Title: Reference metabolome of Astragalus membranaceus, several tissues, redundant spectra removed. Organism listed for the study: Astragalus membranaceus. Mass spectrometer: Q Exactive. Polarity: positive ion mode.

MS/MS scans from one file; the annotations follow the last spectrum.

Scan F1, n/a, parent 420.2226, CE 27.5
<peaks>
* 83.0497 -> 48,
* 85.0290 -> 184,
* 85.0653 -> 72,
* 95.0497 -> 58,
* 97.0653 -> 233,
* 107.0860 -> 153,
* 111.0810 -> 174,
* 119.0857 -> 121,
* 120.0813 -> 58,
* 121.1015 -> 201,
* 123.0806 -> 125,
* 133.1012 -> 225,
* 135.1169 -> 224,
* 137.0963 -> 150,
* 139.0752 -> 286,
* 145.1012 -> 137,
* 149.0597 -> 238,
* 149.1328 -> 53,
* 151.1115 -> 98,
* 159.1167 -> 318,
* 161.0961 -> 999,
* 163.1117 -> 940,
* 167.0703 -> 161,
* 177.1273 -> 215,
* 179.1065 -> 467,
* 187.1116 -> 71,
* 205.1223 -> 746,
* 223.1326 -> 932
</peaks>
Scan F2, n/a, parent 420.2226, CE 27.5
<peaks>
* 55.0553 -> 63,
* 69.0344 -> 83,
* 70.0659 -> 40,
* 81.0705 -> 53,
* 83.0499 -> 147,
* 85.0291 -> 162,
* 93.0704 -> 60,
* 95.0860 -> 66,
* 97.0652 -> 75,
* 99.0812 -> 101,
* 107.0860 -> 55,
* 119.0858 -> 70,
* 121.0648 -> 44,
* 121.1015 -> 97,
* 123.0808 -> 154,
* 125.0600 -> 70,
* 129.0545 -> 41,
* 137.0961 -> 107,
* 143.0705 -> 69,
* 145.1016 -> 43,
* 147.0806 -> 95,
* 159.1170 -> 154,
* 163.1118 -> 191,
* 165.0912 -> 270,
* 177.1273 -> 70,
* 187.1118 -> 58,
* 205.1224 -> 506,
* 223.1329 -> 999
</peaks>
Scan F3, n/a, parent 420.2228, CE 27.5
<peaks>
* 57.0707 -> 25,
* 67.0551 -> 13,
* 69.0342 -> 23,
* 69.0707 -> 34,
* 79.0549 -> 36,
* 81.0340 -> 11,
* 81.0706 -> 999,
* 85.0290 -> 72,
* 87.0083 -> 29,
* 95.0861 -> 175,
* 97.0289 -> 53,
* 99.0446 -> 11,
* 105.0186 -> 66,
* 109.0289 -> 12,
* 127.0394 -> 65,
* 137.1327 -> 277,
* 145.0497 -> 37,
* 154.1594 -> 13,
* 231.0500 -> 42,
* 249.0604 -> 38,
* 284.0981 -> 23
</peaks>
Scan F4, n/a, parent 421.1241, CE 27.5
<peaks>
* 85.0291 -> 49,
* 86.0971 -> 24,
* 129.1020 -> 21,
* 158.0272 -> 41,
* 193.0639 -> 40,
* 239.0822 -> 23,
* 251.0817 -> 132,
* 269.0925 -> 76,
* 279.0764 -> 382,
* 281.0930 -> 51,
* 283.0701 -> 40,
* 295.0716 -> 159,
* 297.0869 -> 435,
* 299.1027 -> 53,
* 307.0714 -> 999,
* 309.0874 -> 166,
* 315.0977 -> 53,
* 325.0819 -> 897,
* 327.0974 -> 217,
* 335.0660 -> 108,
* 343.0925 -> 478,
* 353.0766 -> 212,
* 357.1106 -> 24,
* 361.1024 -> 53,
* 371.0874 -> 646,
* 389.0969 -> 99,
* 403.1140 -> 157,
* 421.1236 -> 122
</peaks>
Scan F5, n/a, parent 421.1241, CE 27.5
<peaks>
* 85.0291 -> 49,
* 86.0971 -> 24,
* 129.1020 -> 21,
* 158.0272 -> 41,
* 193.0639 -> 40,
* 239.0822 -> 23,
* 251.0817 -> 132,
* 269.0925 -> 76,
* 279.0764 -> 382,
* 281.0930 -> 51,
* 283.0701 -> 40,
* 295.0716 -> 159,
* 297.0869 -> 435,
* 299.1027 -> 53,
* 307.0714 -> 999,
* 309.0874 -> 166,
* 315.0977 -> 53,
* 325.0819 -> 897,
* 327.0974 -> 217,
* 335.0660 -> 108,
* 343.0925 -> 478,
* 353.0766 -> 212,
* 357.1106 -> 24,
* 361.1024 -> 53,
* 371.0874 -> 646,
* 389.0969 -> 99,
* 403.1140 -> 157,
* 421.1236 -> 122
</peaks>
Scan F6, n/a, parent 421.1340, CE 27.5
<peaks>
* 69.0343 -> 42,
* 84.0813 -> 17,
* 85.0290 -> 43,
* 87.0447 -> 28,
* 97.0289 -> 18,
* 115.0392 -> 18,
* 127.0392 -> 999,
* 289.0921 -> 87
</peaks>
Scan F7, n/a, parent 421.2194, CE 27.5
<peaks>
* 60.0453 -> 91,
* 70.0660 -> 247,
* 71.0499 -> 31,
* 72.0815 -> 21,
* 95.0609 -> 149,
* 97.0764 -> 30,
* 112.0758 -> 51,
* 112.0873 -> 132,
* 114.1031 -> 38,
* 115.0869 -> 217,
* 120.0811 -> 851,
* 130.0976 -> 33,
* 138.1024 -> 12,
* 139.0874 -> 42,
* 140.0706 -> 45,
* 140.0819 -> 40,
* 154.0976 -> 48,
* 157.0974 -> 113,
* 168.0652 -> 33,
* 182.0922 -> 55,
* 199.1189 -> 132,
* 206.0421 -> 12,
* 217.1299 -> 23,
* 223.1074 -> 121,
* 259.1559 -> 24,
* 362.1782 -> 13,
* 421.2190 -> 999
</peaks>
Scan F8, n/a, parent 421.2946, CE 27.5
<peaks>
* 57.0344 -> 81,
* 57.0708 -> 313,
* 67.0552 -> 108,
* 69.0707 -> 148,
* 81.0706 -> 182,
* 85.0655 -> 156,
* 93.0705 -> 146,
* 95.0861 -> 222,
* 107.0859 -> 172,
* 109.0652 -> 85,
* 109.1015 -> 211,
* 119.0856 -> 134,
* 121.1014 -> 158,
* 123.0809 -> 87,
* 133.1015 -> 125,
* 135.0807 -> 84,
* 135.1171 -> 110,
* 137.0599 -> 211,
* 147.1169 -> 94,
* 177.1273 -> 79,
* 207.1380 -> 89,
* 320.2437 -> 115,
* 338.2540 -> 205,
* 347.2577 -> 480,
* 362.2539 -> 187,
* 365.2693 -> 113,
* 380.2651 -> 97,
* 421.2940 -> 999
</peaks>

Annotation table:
F1 (420.2226): C19H34NO9+; most likely C19H30O9 as [M+NH4]+. No structure assigned.
Peaks:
83.0497: C5H7O+
85.0290: C4H5O2+
85.0653: C5H9O+
95.0497: C6H7O+
97.0653: C6H9O+
107.0860: C8H11+
111.0810: C7H11O+
119.0857: C9H11+
121.1015: C9H13+
123.0806: C8H11O+
133.1012: C10H13+
135.1169: C10H15+
137.0963: C9H13O+
139.0752: C8H11O2+
145.1012: C11H13+
149.0597: C9H9O2+
149.1328: C11H17+
151.1115: C10H15O+
159.1167: C12H15+
161.0961: C11H13O+
163.1117: C11H15O+
167.0703: C9H11O3+
177.1273: C12H17O+
179.1065: C11H15O2+
187.1116: C13H15O+
205.1223: C13H17O2+
223.1326: C13H19O3+
Structure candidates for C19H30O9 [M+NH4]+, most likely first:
CC(=O)C(=O)C=C1C(C)(C)CC(O)CC1(C)OC1OC(CO)C(O)C(O)C1O (0.19)
CC(=O)C(=O)C=C1C(C)(C)CC(OC2OC(CO)C(O)C(O)C2O)CC1(C)O (0.05)
not listed (0.76)
F2 (420.2226): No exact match. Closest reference: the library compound, CC(=O)CCC1=C(C)C(OC2OC(CO)C(O)C(O)C2O)C(O)CC1(C)C ([M+NH4]+ 406.2435), shifted by +13.9793 (+O -H2). That gives C19H30O9 ([M+NH4]+). The formula is firmer than the structure.
Peaks:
55.0553: C4H7+
69.0344: C4H5O+
81.0705: C6H9+
83.0499: C5H7O+
85.0291: C4H5O2+
93.0704: C7H9+
95.0860: C7H11+
97.0652: C6H9O+
99.0812: C6H11O+
107.0860: C8H11+
119.0858: C9H11+
121.0648: C8H9O+
121.1015: C9H13+
123.0808: C8H11O+
145.1016: C11H13+
147.0806: C10H11O+
163.1118: C11H15O+
165.0912: C10H13O2+
177.1273: C12H17O+
187.1118: C13H15O+
205.1224: C13H17O2+
223.1329: C13H19O3+
F3 (420.2228): C19H34NO9+; most likely C19H30O9 as [M+NH4]+. No structure assigned.
Peaks:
81.0706: C6H9+
85.0290: C4H5O2+
95.0861: C7H11+
97.0289: C5H5O2+
105.0186: C3H5O4+
127.0394: C6H7O3+
137.1327: C10H17+
231.0500: C9H11O7+
Structure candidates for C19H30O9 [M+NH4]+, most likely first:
C=CC(C)(CCC=C(C)C)OC1OC(COC(=O)CC(=O)O)C(O)C(O)C1O (0.44)
CC(C)=CCCC(C)=CCOC1OC(COC(=O)CC(=O)O)C(O)C(O)C1O (0.33)
not listed (0.23)
F4 (421.1241): Tentative composition C19H21N2O9+.
Peaks:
85.0291: C4H5O2+
251.0817: C15H11N2O2+
269.0925: C15H13N2O3+
279.0764: C16H11N2O3+
281.0930: C16H13N2O3+
295.0716: C16H11N2O4+
297.0869: C16H13N2O4+
299.1027: C16H15N2O4+
307.0714: C17H11N2O4+
309.0874: C17H13N2O4+
315.0977: C16H15N2O5+
325.0819: C17H13N2O5+
327.0974: C17H15N2O5+
335.0660: C18H11N2O5+
343.0925: C17H15N2O6+
353.0766: C18H13N2O6+
361.1024: C17H17N2O7+
371.0874: C18H15N2O7+
403.1140: C19H19N2O8+
421.1236: C19H21N2O9+ precursor
F5 (421.1241): Tentative composition C19H21N2O9+.
Peaks:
85.0291: C4H5O2+
251.0817: C15H11N2O2+
269.0925: C15H13N2O3+
279.0764: C16H11N2O3+
281.0930: C16H13N2O3+
295.0716: C16H11N2O4+
297.0869: C16H13N2O4+
299.1027: C16H15N2O4+
307.0714: C17H11N2O4+
309.0874: C17H13N2O4+
315.0977: C16H15N2O5+
325.0819: C17H13N2O5+
327.0974: C17H15N2O5+
335.0660: C18H11N2O5+
343.0925: C17H15N2O6+
353.0766: C18H13N2O6+
361.1024: C17H17N2O7+
371.0874: C18H15N2O7+
403.1140: C19H19N2O8+
421.1236: C19H21N2O9+ precursor
F6 (421.1340): [M+H]+ of C17H24O12; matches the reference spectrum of Cc1occc(=O)c1OC1OC(COC2OCC(O)(CO)C2O)C(O)C(O)C1O. Stereochemistry is not determined. Class: Organooxygen compounds.
Peaks:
69.0343: C4H5O+
85.0290: C4H5O2+
87.0447: C4H7O2+
97.0289: C5H5O2+
115.0392: C5H7O3+
127.0392: C6H7O3+
289.0921: C12H17O8+
F7 (421.2194): C19H29N6O5+; most likely C19H28N6O5 as [M+H]+. No structure assigned. Likely class: Polypeptides. (p = 1.00).
Peaks:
60.0453: C2H6NO+
70.0660: C4H8N+
95.0609: C5H7N2+
112.0758: C6H10NO+
112.0873: C5H10N3+
114.1031: C5H12N3+
115.0869: C5H11N2O+
120.0811: C8H10N+
139.0874: C7H11N2O+
140.0706: C7H10NO2+
140.0819: C6H10N3O+
154.0976: C7H12N3O+
157.0974: C7H13N2O2+
182.0922: C8H12N3O2+
199.1189: C8H15N4O2+
223.1074: C11H15N2O3+
421.2190: C19H29N6O5+ precursor
Structure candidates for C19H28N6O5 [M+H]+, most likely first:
CC(=O)NC(CCCN=C(N)N)C(=O)NC(Cc1ccccc1)C(=O)NCC(=O)O (in silico) (0.16)
not listed (0.84)
F8 (421.2946): Ion formula C25H41O5+; adduct and structure open.
Peaks:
57.0344: C3H5O+
57.0708: C4H9+
67.0552: C5H7+
69.0707: C5H9+
81.0706: C6H9+
85.0655: C5H9O+
93.0705: C7H9+
95.0861: C7H11+
107.0859: C8H11+
109.0652: C7H9O+
109.1015: C8H13+
119.0856: C9H11+
121.1014: C9H13+
123.0809: C8H11O+
133.1015: C10H13+
135.0807: C9H11O+
135.1171: C10H15+
137.0599: C8H9O2+
147.1169: C11H15+
177.1273: C12H17O+
207.1380: C13H19O2+
347.2577: C22H35O3+
365.2693: C22H37O4+
421.2940: C25H41O5+ precursor
